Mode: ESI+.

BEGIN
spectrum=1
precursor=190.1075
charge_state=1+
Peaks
55.055:7% <C4H7+>
56.050:7% <C3H6N+>
70.065:9% <C4H8N+>
72.081:66% <C4H10N+>
74.060:21% <C3H8NO+>
84.045:14% <C4H6NO+>
84.081:74% <C5H10N+>
85.040:8%
85.084:6%
86.060:10% <C4H8NO+>
87.044:36% <C4H7O2+>
88.039:8% <C3H6NO2+>
90.055:6% <C3H8NO2+>
98.096:10% <C6H12N+ (loss of C2H4O4)>
100.076:8% <C5H10NO+ (loss of C3H6O3)>
101.060:13% <C5H9O2+ (loss of C3H7NO2)>
101.071:6%
102.055:9% <C4H8NO2+ (loss of C4H8O2)>
104.071:10% <C4H10NO2+ (loss of C4H6O2)>
112.076:13% <C6H10NO+ (loss of C2H6O3)>
114.091:8% <C6H12NO+ (loss of C2H4O3)>
120.065:8% <C4H10NO3+ (loss of C4H6O)>
126.091:100% <C7H12NO+ (loss of CH2O2 + H2O)>
127.095:10%
128.071:20% <C6H10NO2+ (loss of C2H6O2)>
129.102:22%
130.050:32% <C5H8NO3+ (loss of C3H8O)>
130.086:38% <C6H12NO2+ (loss of C2H4O2)>
131.045:37%
143.118:7%
144.066:7% <C6H10NO3+ (loss of C2H6O)>
144.102:45% <C7H14NO2+ (loss of CH2O2)>
154.086:17% <C8H12NO2+ (loss of 2 H2O)>
172.097:17% <C8H14NO3+ (loss of H2O)>
173.090:6%
190.107:58% <C8H16NO4+ precursor>
END
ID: Ion formula C8H16NO4+; adduct and structure open. Class: Carboxylic acids and derivatives. (p = 1.00). tR 20 s.

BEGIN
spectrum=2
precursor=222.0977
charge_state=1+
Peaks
60.045:9% <C2H6NO+>
70.065:11% <C4H8N+>
72.081:6% <C4H10N+>
74.060:13% <C3H8NO+>
84.045:31% <C4H6NO+>
84.081:10% <C5H10N+>
86.097:8% <C5H12N+>
96.044:8% <C5H6NO+>
97.028:4% <C5H5O2+>
98.060:11% <C5H8NO+>
102.055:4% <C4H8NO2+>
120.066:5% <C4H10NO3+>
126.055:73% <C6H8NO2+ (loss of C2H8O4)>
127.058:5%
129.102:5%
138.055:100% <C7H8NO2+ (loss of CH8O4)>
139.058:8%
140.071:4% <C7H10NO2+ (loss of CH6O4)>
144.066:39% <C6H10NO3+ (loss of C2H6O3)>
158.081:8% <C7H12NO3+ (loss of CH2O2 + H2O)>
168.066:22% <C8H10NO3+ (loss of 3 H2O)>
186.076:32% <C8H12NO4+ (loss of 2 H2O)>
189.036:4%
199.020:5%
204.087:26% <C8H14NO5+ (loss of H2O)>
END
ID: C8H16NO6+; most likely C8H15NO6 as [M+H]+. No structure assigned. Class: Organooxygen compounds. (p = 0.98). tR 21 s.
Structure candidates for C8H15NO6 [M+H]+, most likely first: N-Acetyl-D-Mannosamine, CC(=O)NC(C=O)C(O)C(O)C(O)CO 11% | N-acetylglucosamine, CC(=O)NC1C(O)OC(CO)C(O)C1O 10% | CN(C=O)C1C(O)OC(CO)C(O)C1O 4% | other 75%

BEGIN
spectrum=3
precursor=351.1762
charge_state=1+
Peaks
60.045:13% <C2H6NO+>
70.066:26% <C4H8N+>
72.081:37% <C4H10N+>
74.060:11% <C3H8NO+>
83.049:12% <C5H7O+>
84.045:18% <C4H6NO+>
84.081:44% <C5H10N+>
85.029:11% <C4H5O2+>
86.097:16% <C5H12N+>
102.055:11% <C4H8NO2+>
110.071:11%
111.044:13% <C6H7O2+>
116.071:45% <C5H10NO2+>
122.060:14% <C7H8NO+>
126.055:13% <C6H8NO2+>
128.071:14% <C6H10NO2+>
129.102:15% <C6H13N2O+>
130.050:12% <C5H8NO3+>
130.086:20% <C6H12NO2+>
137.046:12%
146.081:17% <C6H12NO3+>
150.056:11% <C8H8NO2+>
150.091:63% <C9H12NO+>
151.039:12% <C8H7O3+>
168.102:14% <C9H14NO2+>
179.034:23% <C9H7O4+>
186.112:41% <C9H16NO3+>
196.060:14%
198.076:11%
297.108:18%
297.143:100% <C14H21N2O5+ (loss of 3 H2O)>
298.147:16%
315.154:17% <C14H23N2O6+ (loss of 2 H2O)>
316.103:13%
333.166:16% <C14H25N2O7+ (loss of H2O)>
334.149:11% <C14H24NO8+ (loss of NH3)>
END
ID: Best ion formula, uncertain: C14H27N2O8+. (p = 0.53). tR 21 s.

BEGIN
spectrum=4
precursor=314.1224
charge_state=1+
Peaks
70.065:14% <C4H8N+>
84.081:13% <C5H10N+>
85.029:5% <C4H5O2+>
86.097:5% <C5H12N+>
87.032:5%
107.049:15% <C7H7O+>
108.044:6% <C6H6NO+>
114.055:23% <C5H8NO2+>
116.071:6% <C5H10NO2+>
119.049:11% <C8H7O+>
123.044:21% <C7H7O2+>
131.058:17%
132.066:8% <C5H10NO3+>
136.076:34% <C8H10NO+>
147.044:15% <C9H7O2+>
148.076:21% <C9H10NO+>
154.050:17% <C7H8NO3+>
160.076:9% <C10H10NO+>
165.055:42% <C9H9O3+>
172.060:5% <C7H10NO4+>
172.076:5% <C11H10NO+>
182.081:11% <C9H12NO3+>
194.081:6% <C10H12NO3+>
214.086:7% <C13H12NO2+>
232.097:5% <C13H14NO3+ (loss of CH6O4)>
238.071:6% <C11H12NO5+ (loss of C3H8O2)>
250.107:93% <C13H16NO4+ (loss of CH2O2 + H2O)>
251.111:13%
255.097:5%
268.118:14% <C13H18NO5+ (loss of CH2O2)>
278.102:69% <C14H16NO5+ (loss of 2 H2O)>
279.105:11%
280.081:7% <C13H14NO6+ (loss of CH6O)>
296.112:100% <C14H18NO6+ (loss of H2O)>
297.115:19%
314.124:10% <C14H20NO7+ precursor>
END
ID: C14H20NO7+; most likely C14H19NO7 as [M+H]+. No structure assigned. Class: Carboxylic acids and derivatives. (p = 1.00). tR 23 s.
Structure candidates for C14H19NO7 [M+H]+, most likely first: O=C(O)C(Cc1ccc(O)cc1)NCC1(O)OCC(O)C1O (in silico) 13% | O=C(O)C(Cc1ccc(O)cc1)NCC(=O)C(O)C(O)CO (in silico) 6% | other 81%

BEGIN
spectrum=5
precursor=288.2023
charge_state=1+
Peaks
60.056:19%
70.065:70% <C4H8N+>
72.081:6% <C4H10N+>
84.081:11% <C5H10N+>
86.097:14% <C5H12N+>
98.060:4% <C5H8NO+>
100.076:6% <C5H10NO+>
112.087:11% <C5H10N3+>
115.087:4% <C5H11N2O+>
116.071:16% <C5H10NO2+>
129.102:5% <C6H13N2O+>
154.086:6% <C8H12NO2+>
157.108:5% <C6H13N4O+>
158.093:6% <C6H12N3O2+>
175.119:51% <C6H15N4O2+>
182.081:8%
184.097:6% <C9H14NO3+>
194.081:6%
197.092:4%
198.076:9%
208.097:8%
209.092:5%
210.076:17%
210.111:5%
224.091:6%
227.103:8%
228.171:5% <C11H22N3O2+ (loss of CH4N2O)>
229.155:9% <C11H21N2O3+ (loss of CH5N3)>
234.076:7%
236.092:12%
241.118:5%
252.086:17%
254.102:18%
271.176:18% <C12H23N4O3+ (loss of NH3)>
272.113:9%
288.203:100% <C12H26N5O3+ precursor>
END
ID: Ion formula C12H26N5O3+; adduct and structure open. Class: Carboxylic acids and derivatives. (p = 0.91). tR 24 s.
Structure candidates for C12H25N5O3 [M+H]+, most likely first: Arginylleucine, CC(C)CC(NC(=O)C(N)CCCNC(=N)N)C(=O)O 5% | LR dipeptide, CC(C)CC(N)C(=O)NC(CCCN=C(N)N)C(=O)O 4% | CCC(C)C(NC(=O)C(N)CCCN=C(N)N)C(=O)O 4% | isoleucylarginine, CCC(C)C(N)C(=O)NC(CCCN=C(N)N)C(=O)O 3% | other 84%

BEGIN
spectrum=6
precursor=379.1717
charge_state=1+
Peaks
69.034:4% <C4H5O+>
69.070:4% <C5H9+>
70.065:7% <C4H8N+>
72.081:10% <C4H10N+>
81.034:7% <C5H5O+>
84.045:5% <C4H6NO+>
84.081:14% <C5H10N+>
86.097:75% <C5H12N+>
88.039:5% <C3H6NO2+>
96.044:14% <C5H6NO+>
108.045:5% <C6H6NO+>
110.071:5%
111.044:7% <C6H7O2+>
114.055:5% <C5H8NO2+>
116.071:12% <C5H10NO2+>
129.102:6% <C6H13N2O+>
132.102:58% <C6H14NO2+>
150.091:17% <C9H12NO+>
152.057:8%
156.077:6%
164.107:49% <C10H14NO+>
165.111:5%
166.123:8% <C10H16NO+>
182.117:8% <C10H16NO2+>
186.112:8% <C9H16NO3+>
200.128:34% <C10H18NO3+>
212.055:9%
217.118:6% <C9H17N2O4+>
218.139:5% <C10H20NO4+>
229.118:4% <C10H17N2O4+>
307.128:4% <C15H19N2O5+ (loss of H8O4)>
325.139:100% <C15H21N2O6+ (loss of 3 H2O)>
326.142:20%
343.150:16% <C15H23N2O7+ (loss of 2 H2O)>
361.161:7% <C15H25N2O8+ (loss of H2O)>
362.182:7%
END
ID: C15H27N2O9+; most likely C15H26N2O9 as [M+H]+. No structure assigned. Class: Carboxylic acids and derivatives. (p = 0.95). tR 25 s.

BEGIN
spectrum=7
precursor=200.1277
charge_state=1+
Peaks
69.070:11% <C5H9+>
70.065:67% <C4H8N+>
72.081:66% <C4H10N+>
82.065:9% <C5H8N+>
84.044:18% <C4H6NO+>
84.081:49% <C5H10N+>
86.097:47% <C5H12N+>
98.096:37% <C6H12N+>
100.076:8% <C5H10NO+>
110.060:7% <C6H8NO+ (loss of C4H10O2)>
112.087:9%
114.066:16%
116.071:7% <C5H10NO2+ (loss of C5H8O)>
122.060:8% <C7H8NO+ (loss of C3H10O2)>
128.071:28% <C6H10NO2+ (loss of C4H8O)>
128.107:11% <C7H14NO+ (loss of C3H4O2)>
129.102:28%
130.086:42% <C6H12NO2+ (loss of C4H6O)>
136.076:7% <C8H10NO+ (loss of C2H8O2)>
140.071:15% <C7H10NO2+ (loss of C3H8O)>
141.102:8%
153.102:13%
153.114:9%
154.086:19% <C8H12NO2+ (loss of C2H6O)>
155.081:8%
156.065:9% <C7H10NO3+ (loss of C3H8)>
173.128:33%
175.119:14%
181.097:11%
182.045:11%
182.080:11%
182.093:20%
182.115:7%
183.112:9%
197.103:7%
200.128:100% <C10H18NO3+ precursor>
END
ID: Ion formula C10H18NO3+; adduct and structure open. (p = 0.99). tR 25 s.

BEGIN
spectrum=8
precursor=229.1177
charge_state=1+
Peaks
69.034:25% <C4H5O+>
70.065:35% <C4H8N+>
72.081:64% <C4H10N+>
81.034:19% <C5H5O+>
84.045:25% <C4H6NO+>
84.081:28% <C5H10N+>
86.060:10% <C4H8NO+>
86.097:41% <C5H12N+>
98.060:25% <C5H8NO+>
99.044:49% <C5H7O2+>
100.076:39% <C5H10NO+>
113.035:18% <C4H5N2O2+>
114.066:10%
115.087:12% <C5H11N2O+>
118.086:14% <C5H12NO2+>
126.055:11% <C6H8NO2+>
127.087:10% <C6H11N2O+>
129.102:30% <C6H13N2O+>
132.011:15%
133.076:9% <C8H9N2+ (loss of C2H8O4)>
139.086:10% <C7H11N2O+ (loss of C3H6O3)>
142.123:21% <C8H16NO+ (loss of C2HNO3)>
147.092:14% <C9H11N2+ (loss of CH6O4)>
151.087:16% <C8H11N2O+ (loss of C2H6O3)>
159.076:10% <C6H11N2O3+ (loss of C4H6O)>
175.087:25% <C10H11N2O+ (loss of 3 H2O)>
182.117:16%
183.112:27% <C9H15N2O2+ (loss of CH2O2)>
184.060:9% <C8H10NO4+ (loss of C2H7N)>
184.108:14%
193.097:46% <C10H13N2O2+ (loss of 2 H2O)>
194.079:18%
211.108:56% <C10H15N2O3+ (loss of H2O)>
211.144:33%
212.089:14%
229.118:100% <C10H17N2O4+ precursor>
END
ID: Ion formula C10H17N2O4+; adduct and structure open. (p = 0.97). tR 25 s.

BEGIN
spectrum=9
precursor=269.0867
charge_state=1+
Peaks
60.045:5% <C2H6NO+>
70.065:10% <C4H8N+>
84.081:12% <C5H10N+>
86.097:5%
98.024:8% <C4H4NO2+>
99.044:7% <C5H7O2+>
110.071:14% <C5H8N3+>
116.071:4% <C5H10NO2+>
117.055:11% <C5H9O3+>
127.087:8% <C6H11N2O+>
136.062:12%
136.076:6% <C8H10NO+>
137.046:100% <C5H5N4O+>
138.019:11% <C6H4NO3+>
138.050:5%
140.071:5% <C7H10NO2+>
152.057:81%
153.041:69% <C5H5N4O2+>
155.081:5% <C7H11N2O2+>
156.077:5% <C6H10N3O2+>
182.081:6% <C9H12NO3+ (loss of CHN3O2)>
269.087:6% <C10H13N4O5+ precursor>
END
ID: C10H13N4O5+; most likely C10H12N4O5 as [M+H]+. No structure assigned. (p = 0.97). tR 26 s.

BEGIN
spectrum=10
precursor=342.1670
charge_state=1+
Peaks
70.065:93% <C4H8N+>
72.081:32% <C4H10N+>
84.045:13% <C4H6NO+>
84.081:91% <C5H10N+>
86.097:29% <C5H12N+>
110.071:20% <C5H8N3+>
116.071:62% <C5H10NO2+>
129.102:100% <C6H13N2O+>
130.086:18% <C6H12NO2+>
166.061:11% <C7H8N3O2+>
173.092:9% <C7H13N2O3+>
181.097:17% <C9H13N2O2+>
183.149:20% <C10H19N2O+>
199.108:12% <C9H15N2O3+>
202.086:14% <C12H12NO2+>
209.092:13% <C10H13N2O3+>
213.123:9% <C10H17N2O3+>
219.113:35% <C12H15N2O2+>
222.076:12% <C11H12NO4+>
226.119:9% <C10H16N3O3+>
227.102:11% <C10H15N2O4+>
228.171:15% <C11H22N3O2+>
238.071:19% <C11H12NO5+>
241.118:17% <C11H17N2O4+>
244.097:10% <C14H14NO3+ (loss of CH10N2O3)>
261.123:16% <C14H17N2O3+ (loss of CH7NO3)>
265.082:12% <C12H13N2O5+ (loss of C3H11NO)>
265.118:49% <C13H17N2O4+ (loss of C2H7NO2)>
266.065:25%
266.122:10%
283.092:10% <C12H15N2O6+ (loss of C3H9N)>
290.066:14%
307.128:18% <C15H19N2O5+ (loss of H2O + NH3)>
308.076:21%
325.140:12% <C15H21N2O6+ (loss of NH3)>
342.164:37% <C15H24N3O6+ precursor>
END
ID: C15H24N3O6+; most likely C15H23N3O6 as [M+H]+. No structure assigned. (p = 0.98). tR 27 s.
Structure candidates for C15H23N3O6 [M+H]+, most likely first: Glu-Pro-Pro, NC(CCC(=O)O)C(=O)N1CCCC1C(=O)N1CCCC1C(=O)O 10% | other 90%

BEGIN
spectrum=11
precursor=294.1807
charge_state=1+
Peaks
70.065:7% <C4H8N+>
72.081:7% <C4H10N+>
84.045:5% <C4H6NO+>
84.081:100% <C5H10N+>
85.084:5%
86.097:17% <C5H12N+>
101.107:5% <C5H13N2+>
120.081:9% <C8H10N+>
129.102:29% <C6H13N2O+>
130.086:9% <C6H12NO2+>
138.055:7% <C7H8NO2+>
147.113:9% <C6H15N2O2+>
210.112:4% <C11H16NO3+ (loss of C4H8N2)>
230.139:7%
258.133:7%
276.144:15%
277.153:8%
294.180:20% <C15H24N3O3+ precursor>
END
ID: Ion formula C15H24N3O3+; adduct and structure open. Class: Carboxylic acids and derivatives. (p = 1.00). tR 29 s.

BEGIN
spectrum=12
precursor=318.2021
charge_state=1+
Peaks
72.081:100% <C4H10N+>
73.084:4%
84.081:9% <C5H10N+>
86.097:92% <C5H12N+>
87.100:5%
129.102:6% <C6H13N2O+>
130.050:9% <C5H8NO3+>
143.118:7% <C7H15N2O+>
147.076:9% <C5H11N2O3+>
157.134:26% <C8H17N2O+>
171.149:49% <C9H19N2O+>
172.153:5%
185.129:7% <C9H17N2O2+>
185.165:30% <C10H21N2O+>
199.144:19% <C10H19N2O2+>
201.123:6% <C9H17N2O3+>
205.082:5% <C7H13N2O5+>
213.160:9% <C11H21N2O2+>
219.134:4% <C9H19N2O4+ (loss of C5H9NO)>
END
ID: C14H28N3O5+; most likely C14H27N3O5 as [M+H]+. No structure assigned. Class: Polypeptides. (p = 0.98). tR 29 s.

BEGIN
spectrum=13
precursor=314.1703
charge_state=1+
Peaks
70.066:100% <C4H8N+>
72.081:40% <C4H10N+>
74.060:9% <C3H8NO+>
81.034:9% <C5H5O+>
84.045:17% <C4H6NO+>
84.081:84% <C5H10N+>
86.060:8% <C4H8NO+>
86.097:40% <C5H12N+>
98.060:7% <C5H8NO+>
99.044:10% <C5H7O2+>
102.055:9% <C4H8NO2+>
110.071:23% <C5H8N3+>
114.055:7% <C5H8NO2+>
115.087:12% <C5H11N2O+>
116.071:58% <C5H10NO2+>
117.055:8% <C5H9O3+>
120.081:9% <C8H10N+>
128.071:10% <C6H10NO2+>
129.102:31% <C6H13N2O+>
130.086:21% <C6H12NO2+>
136.076:10% <C8H10NO+>
140.070:7% <C7H10NO2+>
152.057:7%
152.071:11% <C8H10NO2+>
153.041:15%
155.082:7% <C7H11N2O2+>
156.077:9% <C6H10N3O2+>
171.113:25% <C8H15N2O2+>
182.080:7%
186.091:9% <C12H12NO+>
199.108:32% <C9H15N2O3+>
213.124:10% <C10H17N2O3+>
269.113:7% <C12H17N2O5+ (loss of C2H7N)>
296.115:11%
297.141:6%
314.171:24% <C14H24N3O5+ precursor>
END
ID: C14H24N3O5+; most likely C14H23N3O5 as [M+H]+. No structure assigned. (p = 0.75). tR 30 s.

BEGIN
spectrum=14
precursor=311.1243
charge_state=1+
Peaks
60.045:7%
70.065:58%
72.081:20%
83.060:9% <C4H7N2+>
84.045:49% <C4H6NO+>
84.081:41% <C5H10N+>
86.097:26% <C5H12N+>
98.060:7%
102.055:11% <C4H8NO2+>
110.071:13%
111.044:11%
112.037:8%
116.071:20% <C5H10NO2+>
120.081:32% <C8H10N+>
122.071:11%
126.055:8%
129.055:7%
129.102:17% <C6H13N2O+>
130.086:11%
136.076:100% <C8H10NO+>
137.079:11%
165.055:47% <C9H9O3+>
166.061:35%
166.086:13% <C9H12NO2+>
182.081:76% <C9H12NO3+>
183.085:8%
193.097:8%
202.086:9% <C12H12NO2+>
209.092:7%
213.123:36% <C10H17N2O3+ (loss of C4H2O3)>
231.087:8%
247.108:53% <C13H15N2O3+ (loss of CH2O2 + H2O)>
248.111:7%
292.124:10%
293.112:33% <C14H17N2O5+ (loss of H2O)>
311.125:16% <C14H19N2O6+ precursor>
END
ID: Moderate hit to alpha-Glutamyl-Tyrosine, NC(CCC(=O)O)C(O)=NC(Cc1ccc(O)cc1)C(=O)O; C14H18N2O6 as [M+H]+. The formula is firmer than the structure. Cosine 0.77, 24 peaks. tR 31 s.

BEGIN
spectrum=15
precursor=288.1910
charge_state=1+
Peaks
72.081:100% <C4H10N+>
73.084:4%
84.081:4% <C5H10N+>
86.097:25% <C5H12N+>
171.149:59% <C9H19N2O+>
172.153:6%
185.165:11% <C10H21N2O+>
189.123:9% <C8H17N2O3+ (loss of C5H9NO)>
199.144:22% <C10H19N2O2+ (loss of C3H7NO2)>
END
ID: C13H26N3O4+; most likely C13H25N3O4 as [M+H]+. No structure assigned. Class: Polypeptides. (p = 0.99). tR 32 s.
Structure candidates for C13H25N3O4 [M+H]+, most likely first: Val-Val-Ala, CC(NC(=O)C(NC(=O)C(N)C(C)C)C(C)C)C(=O)O 27% | Val-Ala-Val, CC(NC(=O)C(N)C(C)C)C(=O)NC(C(=O)O)C(C)C 7% | other 66%

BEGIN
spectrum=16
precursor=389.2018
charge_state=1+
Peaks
70.065:11% <C4H8N+>
72.081:13% <C4H10N+>
74.060:5% <C3H8NO+>
84.045:20% <C4H6NO+>
84.081:24% <C5H10N+>
86.097:100% <C5H12N+>
101.071:4% <C4H9N2O+>
102.055:16% <C4H8NO2+>
110.071:8% <C5H8N3+>
116.071:8% <C5H10NO2+>
120.081:15% <C8H10N+>
129.066:6% <C5H9N2O2+>
129.102:20% <C6H13N2O+>
130.050:14% <C5H8NO3+>
130.086:6% <C6H12NO2+>
143.118:4% <C7H15N2O+>
147.076:5% <C5H11N2O3+>
147.113:4% <C6H15N2O2+>
148.060:26% <C5H10NO4+>
166.086:13% <C9H12NO2+>
187.144:6% <C9H19N2O2+>
196.144:12% <C10H18N3O+>
197.129:13% <C10H17N2O2+>
214.155:5% <C10H20N3O2+>
215.139:31% <C10H19N2O3+>
225.124:4% <C11H17N2O3+>
241.082:8% <C10H13N2O5+>
243.134:23% <C11H19N2O4+>
259.092:13% <C10H15N2O6+>
371.193:4% <C16H27N4O6+ (loss of H2O)>
END
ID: C16H29N4O7+; most likely C16H28N4O7 as [M+H]+. No structure assigned. Class: Polypeptides. (p = 0.98). tR 33 s.

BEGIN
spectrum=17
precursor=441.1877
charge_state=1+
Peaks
70.065:4% <C4H8N+>
98.060:5% <C5H8NO+>
120.081:53% <C8H10N+>
121.084:4%
126.055:17% <C6H8NO2+>
138.055:100% <C7H8NO2+>
139.058:7%
144.065:19% <C6H10NO3+>
166.086:44% <C9H12NO2+>
168.066:33% <C8H10NO3+>
186.076:39% <C8H12NO4+>
276.107:39% <C11H18NO7+>
277.111:5%
END
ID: C20H29N2O9+; most likely C20H28N2O9 as [M+H]+. No structure assigned. (p = 0.99). tR 33 s.

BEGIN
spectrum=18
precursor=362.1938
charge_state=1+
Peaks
56.050:5% <C3H6N+>
70.065:13% <C4H8N+>
72.081:11% <C4H10N+>
74.060:13% <C3H8NO+>
84.045:9% <C4H6NO+>
84.081:18% <C5H10N+>
86.097:100% <C5H12N+>
87.100:6%
101.071:8% <C4H9N2O+>
102.055:8% <C4H8NO2+>
110.071:5% <C5H8N3+>
116.071:7% <C5H10NO2+>
120.066:13% <C4H10NO3+>
120.080:4% <C8H10N+>
129.102:19% <C6H13N2O+>
130.050:5% <C5H8NO3+>
130.086:5% <C6H12NO2+>
142.123:8% <C8H16NO+>
143.118:10% <C7H15N2O+>
148.060:13% <C5H10NO4+>
166.086:7% <C9H12NO2+>
187.144:57% <C9H19N2O2+>
188.148:6%
196.144:5% <C10H18N3O+>
197.129:7% <C10H17N2O2+>
201.123:16% <C9H17N2O3+>
215.139:31% <C10H19N2O3+>
231.098:7% <C9H15N2O5+>
243.132:5%
249.108:10% <C9H17N2O6+>
END
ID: C15H28N3O7+; most likely C15H27N3O7 as [M+H]+. No structure assigned. (p = 0.98). tR 33 s.
Structure candidates for C15H27N3O7 [M+H]+, most likely first: Leu-Thr-Glu, CC(C)CC(N)C(=O)NC(C(=O)NC(CCC(=O)O)C(=O)O)C(C)O 12% | Ile-Thr-Glu, CCC(C)C(N)C(=O)NC(C(=O)NC(CCC(=O)O)C(=O)O)C(C)O 9% | other 79%

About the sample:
Organism: Mus musculus
Mass spectrometer: Q Exactive
Preparation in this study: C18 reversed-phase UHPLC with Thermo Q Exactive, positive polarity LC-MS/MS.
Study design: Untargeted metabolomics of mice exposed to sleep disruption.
Strain: C57BL/6N
Treatment: sleep disruption (group not specified)
Method: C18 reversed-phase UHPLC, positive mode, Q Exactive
Data set: ONR MouseStudy
Tags: Sleep disruption
